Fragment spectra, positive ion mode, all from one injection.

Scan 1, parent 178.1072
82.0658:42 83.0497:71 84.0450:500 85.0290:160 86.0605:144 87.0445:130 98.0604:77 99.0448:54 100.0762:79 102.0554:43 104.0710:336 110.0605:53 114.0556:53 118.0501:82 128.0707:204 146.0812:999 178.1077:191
Composition C7H16NO4+; not identified further. Class: Organooxygen compounds. RT 0.9 min.
Assigned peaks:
  82.0658 C5H8N+ loss of C2H8O4
  83.0497 C5H7O+ loss of C2H9NO3
  84.0450 C4H6NO+ loss of C3H10O3
  85.0290 C4H5O2+ loss of C3H11NO2
  86.0605 C4H8NO+ loss of C3H8O3
  87.0445 C4H7O2+ loss of C3H9NO2
  98.0604 C5H8NO+ loss of C2H8O3
  99.0448 C5H7O2+ loss of C2H9NO2
  100.0762 C5H10NO+ loss of C2H6O3
  102.0554 C4H8NO2+ loss of C3H8O2
  104.0710 C4H10NO2+ loss of C3H6O2
  110.0605 C6H8NO+ loss of CH8O3
  114.0556 C5H8NO2+ loss of C2H8O2
  118.0501 C4H8NO3+ loss of C3H8O
  128.0707 C6H10NO2+ loss of CH6O2
  146.0812 C6H12NO3+ loss of CH4O
  178.1077 precursor

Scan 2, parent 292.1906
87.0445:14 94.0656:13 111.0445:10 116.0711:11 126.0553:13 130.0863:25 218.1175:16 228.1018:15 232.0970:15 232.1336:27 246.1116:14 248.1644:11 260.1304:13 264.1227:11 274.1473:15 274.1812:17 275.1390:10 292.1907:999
Composition C17H26NO3+; not identified further. RT 0.7 min.
Assigned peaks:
  87.0445 C4H7O2+
  94.0656 C6H8N+
  111.0445 C6H7O2+
  116.0711 C5H10NO2+
  126.0553 C6H8NO2+
  130.0863 C6H12NO2+
  218.1175 C13H16NO2+ loss of C4H10O
  232.1336 C14H18NO2+ loss of C3H8O
  248.1644 C15H22NO2+ loss of C2H4O
  274.1812 C17H24NO2+ loss of H2O
  292.1907 precursor

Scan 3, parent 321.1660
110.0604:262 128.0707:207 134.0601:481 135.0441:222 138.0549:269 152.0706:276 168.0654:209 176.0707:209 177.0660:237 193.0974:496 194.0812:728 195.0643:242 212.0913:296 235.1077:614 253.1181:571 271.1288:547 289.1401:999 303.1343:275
C13H25N2O7+; most likely C13H24N2O7 as [M+H]+. No structure assigned. RT 0.6 min.
Assigned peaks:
  110.0604 C6H8NO+
  128.0707 C6H10NO2+
  134.0601 C8H8NO+
  135.0441 C8H7O2+
  138.0549 C7H8NO2+
  152.0706 C8H10NO2+
  168.0654 C8H10NO3+
  176.0707 C10H10NO2+
  193.0974 C10H13N2O2+
  194.0812 C10H12NO3+
  235.1077 C12H15N2O3+ loss of CH10O4
  253.1181 C12H17N2O4+ loss of CH8O3
  271.1288 C12H19N2O5+ loss of CH6O2
  289.1401 C12H21N2O6+ loss of CH4O

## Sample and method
Source given for the study: environmental samples
Mass spectrometer: Q Exactive
Preparation in this study: Seawater dissolved organic matter extracted by solid-phase extraction on PPL cartridges; analysed by LC-MS on a Q Exactive.
Extract: solid-phase extraction, PPL cartridge
Setting: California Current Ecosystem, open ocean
Material: seawater dissolved organic matter
Project: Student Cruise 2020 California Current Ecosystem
Keywords: DOM, Ocean, CCE
